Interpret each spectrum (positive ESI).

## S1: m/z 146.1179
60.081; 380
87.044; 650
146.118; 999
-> Composition C7H16NO2+; not identified further. Confidence 1.00. Observed at 38 s.
Assigned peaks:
  m/z 146.118 precursor
  m/z 87.044 C4H7O2+
  m/z 60.081 C3H10N+
Candidates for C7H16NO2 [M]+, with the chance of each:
  Deoxycarnitine, C[N+](C)(C)CCCC(=O)O 0.22
  Acetylcholine, CC(=O)OCC[N+](C)(C)C 0.22
  none of these 0.56

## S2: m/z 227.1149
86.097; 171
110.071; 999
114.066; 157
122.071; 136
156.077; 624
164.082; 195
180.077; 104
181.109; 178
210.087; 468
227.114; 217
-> Carnosine, C9H14N4O3, [M+H]+, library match (level 2). SMILES NCCC(=O)NC(Cc1cnc[nH]1)C(=O)O No standard was run, so an isomer is possible. Observed at 38 s.
Assigned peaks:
  m/z 227.114 precursor
  m/z 210.087 C9H12N3O3+
  m/z 181.109 C8H13N4O+
  m/z 180.077 C8H10N3O2+
  m/z 164.082 C8H10N3O+
  m/z 156.077 C6H10N3O2+ (*NC(Cc1cnc[nH]1)C(=O)O)
  m/z 122.071 C6H8N3+
  m/z 110.071 C5H8N3+ histidine immonium

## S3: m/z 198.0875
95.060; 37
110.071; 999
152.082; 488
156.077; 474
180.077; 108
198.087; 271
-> [M+H]+, C8H11N3O3, CC(=O)NC(Cc1cnc[nH]1)C(=O)O, N-Acetylhistidine [level 2] Isomers are not excluded. Observed at 39 s.
Assigned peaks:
  m/z 198.087 precursor
  m/z 180.077 C8H10N3O2+
  m/z 156.077 C6H10N3O2+
  m/z 152.082 C7H10N3O+
  m/z 110.071 C5H8N3+ histidine immonium
  m/z 95.060 C5H7N2+

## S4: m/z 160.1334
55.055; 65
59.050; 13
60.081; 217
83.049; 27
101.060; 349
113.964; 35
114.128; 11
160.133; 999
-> Composition C8H18NO2+; not identified further. Confidence 1.00. Observed at 40 s.
Assigned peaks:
  m/z 160.133 precursor
  m/z 101.060 C5H9O2+
  m/z 83.049 C5H7O+
  m/z 60.081 C3H10N+
  m/z 55.055 C4H7+

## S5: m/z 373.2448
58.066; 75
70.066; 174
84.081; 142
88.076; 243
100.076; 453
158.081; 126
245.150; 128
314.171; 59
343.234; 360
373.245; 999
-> Composition C17H33N4O5+; not identified further. Confidence 0.93. Observed at 59 s.
Assigned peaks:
  m/z 373.245 precursor
  m/z 343.234 C16H31N4O4+
  m/z 314.171 C14H24N3O5+
  m/z 245.150 C11H21N2O4+
  m/z 158.081 C7H12NO3+
  m/z 100.076 C5H10NO+
  m/z 88.076 C4H10NO+
  m/z 84.081 C5H10N+
  m/z 70.066 C4H8N+
  m/z 58.066 C3H8N+

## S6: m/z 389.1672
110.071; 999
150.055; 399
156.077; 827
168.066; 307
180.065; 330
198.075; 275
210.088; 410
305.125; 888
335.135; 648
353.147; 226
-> Likely formula C15H24N4O8 ([M+H]+, ion C15H25N4O8+). Class: Peptidomimetics. Confidence 0.99. Observed at 59 s.
Assigned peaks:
  m/z 353.147 C15H21N4O6+
  m/z 335.135 C15H19N4O5+
  m/z 305.125 C14H17N4O4+
  m/z 210.088 C9H12N3O3+
  m/z 198.075 C9H12NO4+
  m/z 180.065 C7H8N4O2+•
  m/z 168.066 C8H10NO3+
  m/z 156.077 C6H10N3O2+
  m/z 150.055 C8H8NO2+
  m/z 110.071 C5H8N3+
Candidates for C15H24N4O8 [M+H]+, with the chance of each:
  O=C(CCNCC(=O)C(O)C(O)C(O)CO)NC(Cc1cnc[nH]1)C(=O)O (in silico) 0.17
  O=C(CCNCC1(O)OC(CO)C(O)C1O)NC(Cc1cnc[nH]1)C(=O)O (in silico) 0.03
  none of these 0.80

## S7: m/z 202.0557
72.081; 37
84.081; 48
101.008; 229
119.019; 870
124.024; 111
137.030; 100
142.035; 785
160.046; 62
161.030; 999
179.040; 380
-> Unassigned. Observed at 59 s.

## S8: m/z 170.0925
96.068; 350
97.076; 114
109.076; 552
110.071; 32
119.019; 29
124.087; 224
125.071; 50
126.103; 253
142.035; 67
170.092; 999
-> Composition C7H12N3O2+; not identified further. Class: Carboxylic acids and derivatives. Possibly formed in the source. Confidence 1.00. Observed at 60 s.
Assigned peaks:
  m/z 170.092 precursor
  m/z 126.103 C6H12N3+
  m/z 125.071 C6H9N2O+
  m/z 124.087 C6H10N3+
  m/z 110.071 C5H8N3+
  m/z 109.076 C6H9N2+
  m/z 97.076 C5H9N2+

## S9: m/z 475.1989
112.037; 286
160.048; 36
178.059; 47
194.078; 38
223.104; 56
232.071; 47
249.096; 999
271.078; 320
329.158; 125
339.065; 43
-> No confident match or formula. Observed at 61 s.

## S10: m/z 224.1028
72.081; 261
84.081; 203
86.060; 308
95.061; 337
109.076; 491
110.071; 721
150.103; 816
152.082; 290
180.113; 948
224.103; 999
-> Composition C10H14N3O3+; not identified further. Confidence 0.95. Observed at 61 s.
Assigned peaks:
  m/z 224.103 precursor
  m/z 180.113 C9H14N3O+
  m/z 152.082 C7H10N3O+
  m/z 150.103 C8H12N3+
  m/z 110.071 C5H8N3+
  m/z 109.076 C6H9N2+
  m/z 95.061 C5H7N2+
  m/z 86.060 C4H8NO+
  m/z 84.081 C5H10N+
  m/z 72.081 C4H10N+

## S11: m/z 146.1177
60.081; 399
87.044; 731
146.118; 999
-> Composition C7H16NO2+; not identified further. Confidence 1.00. Observed at 62 s.
Assigned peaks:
  m/z 146.118 precursor
  m/z 87.044 C4H7O2+
  m/z 60.081 C3H10N+

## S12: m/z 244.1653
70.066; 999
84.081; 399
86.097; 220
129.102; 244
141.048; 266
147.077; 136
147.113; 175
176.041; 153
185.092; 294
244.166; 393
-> Composition C11H22N3O3+; not identified further. Class: Carboxylic acids and derivatives. Possibly formed in the source. Confidence 0.99. Observed at 65 s.
Assigned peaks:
  m/z 244.166 precursor
  m/z 185.092 C8H13N2O3+
  m/z 147.113 C6H15N2O2+
  m/z 147.077 C5H11N2O3+
  m/z 129.102 C6H13N2O+
  m/z 86.097 C5H12N+
  m/z 84.081 C5H10N+
  m/z 70.066 C4H8N+

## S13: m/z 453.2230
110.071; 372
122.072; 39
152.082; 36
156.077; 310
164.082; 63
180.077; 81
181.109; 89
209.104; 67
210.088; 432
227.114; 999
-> Composition C18H29N8O6+; not identified further. Confidence 1.00. Observed at 65 s.
Assigned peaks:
  m/z 227.114 C9H15N4O3+
  m/z 210.088 C9H12N3O3+
  m/z 209.104 C9H13N4O2+
  m/z 181.109 C8H13N4O+
  m/z 180.077 C8H10N3O2+
  m/z 164.082 C8H10N3O+
  m/z 156.077 C6H10N3O2+
  m/z 110.071 C5H8N3+

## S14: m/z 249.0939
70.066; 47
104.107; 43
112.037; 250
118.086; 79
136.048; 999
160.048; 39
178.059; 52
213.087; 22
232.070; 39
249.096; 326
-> Unknown. Observed at 66 s.

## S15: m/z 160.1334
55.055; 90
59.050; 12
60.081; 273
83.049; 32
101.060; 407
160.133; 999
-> Composition C8H18NO2+; not identified further. Confidence 1.00. Observed at 66 s.
Assigned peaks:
  m/z 160.133 precursor
  m/z 101.060 C5H9O2+
  m/z 83.049 C5H7O+
  m/z 60.081 C3H10N+
  m/z 55.055 C4H7+

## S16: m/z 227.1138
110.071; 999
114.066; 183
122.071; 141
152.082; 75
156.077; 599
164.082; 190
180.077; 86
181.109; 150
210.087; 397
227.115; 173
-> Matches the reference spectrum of Carnosine. Formula C9H14N4O3, ion [M+H]+, structure NCCC(=O)NC(Cc1cnc[nH]1)C(=O)O. No standard was run, so an isomer is possible. Observed at 68 s.
Assigned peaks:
  m/z 227.115 precursor
  m/z 210.087 C9H12N3O3+
  m/z 181.109 C8H13N4O+
  m/z 180.077 C8H10N3O2+
  m/z 164.082 C8H10N3O+
  m/z 156.077 C6H10N3O2+ (*NC(Cc1cnc[nH]1)C(=O)O)
  m/z 152.082 C7H10N3O+
  m/z 122.071 C6H8N3+
  m/z 110.071 C5H8N3+ histidine immonium

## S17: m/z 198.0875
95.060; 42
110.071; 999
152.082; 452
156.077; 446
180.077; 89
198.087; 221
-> Putatively N-Acetylhistidine (C8H11N3O3, [M+H]+): CC(=O)NC(Cc1cnc[nH]1)C(=O)O Regioisomers cannot be ruled out by MS2. Observed at 68 s.
Assigned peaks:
  m/z 198.087 precursor
  m/z 180.077 C8H10N3O2+
  m/z 156.077 C6H10N3O2+
  m/z 152.082 C7H10N3O+
  m/z 110.071 C5H8N3+ histidine immonium
  m/z 95.060 C5H7N2+

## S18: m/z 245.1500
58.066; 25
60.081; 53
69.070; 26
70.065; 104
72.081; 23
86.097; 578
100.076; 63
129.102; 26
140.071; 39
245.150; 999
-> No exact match. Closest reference: Leu-Glu, CC(C)CC(N)C(=O)NC(CCC(=O)O)C(=O)O ([M+H]+ 261.1445), shifted by -15.9949 (-O). Formula C11H20N2O4, [M+H]+. Treat the relationship as a lead only. Observed at 70 s.
Assigned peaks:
  m/z 245.150 precursor
  m/z 129.102 C6H13N2O+
  m/z 100.076 C5H10NO+
  m/z 86.097 C5H12N+
  m/z 72.081 C4H10N+
  m/z 70.065 C4H8N+
  m/z 69.070 C5H9+

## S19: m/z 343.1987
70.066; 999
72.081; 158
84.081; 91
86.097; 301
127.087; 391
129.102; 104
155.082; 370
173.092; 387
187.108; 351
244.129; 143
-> Likely formula C15H26N4O5 ([M+H]+, ion C15H27N4O5+). Class: Polypeptides. Confidence 0.94. Observed at 72 s.
Assigned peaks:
  m/z 244.129 C10H18N3O4+
  m/z 187.108 C8H15N2O3+
  m/z 173.092 C7H13N2O3+
  m/z 155.082 C7H11N2O2+
  m/z 129.102 C6H13N2O+
  m/z 127.087 C6H11N2O+
  m/z 86.097 C5H12N+
  m/z 84.081 C5H10N+
  m/z 72.081 C4H10N+
  m/z 70.066 C4H8N+
Candidates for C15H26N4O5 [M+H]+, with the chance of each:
  CC(NC(=O)C1CCCN1C(=O)CNC(=O)C(N)C(C)C)C(=O)O (in silico) 0.23
  none of these 0.77

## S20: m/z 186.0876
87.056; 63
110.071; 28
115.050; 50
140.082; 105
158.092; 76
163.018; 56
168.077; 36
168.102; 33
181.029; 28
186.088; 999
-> Composition C7H12N3O3+; not identified further. Confidence 0.95. Observed at 75 s.
Assigned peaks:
  m/z 186.088 precursor
  m/z 168.077 C7H10N3O2+
  m/z 158.092 C6H12N3O2+
  m/z 140.082 C6H10N3O+
  m/z 115.050 C4H7N2O2+
  m/z 110.071 C5H8N3+
  m/z 87.056 C3H7N2O+

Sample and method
Source given for the study: 818|Bacteroides thetaiotaomicron
Mass spectrometer: Q Exactive
Study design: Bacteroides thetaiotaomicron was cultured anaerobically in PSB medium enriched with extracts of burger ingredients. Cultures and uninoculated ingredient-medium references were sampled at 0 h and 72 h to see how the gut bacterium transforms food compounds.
Extract: C18 SPE, methanol-water (1:1)
Time: 0 h
Method: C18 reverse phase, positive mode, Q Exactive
Treatment: Beef extract
Medium: PSB
Study: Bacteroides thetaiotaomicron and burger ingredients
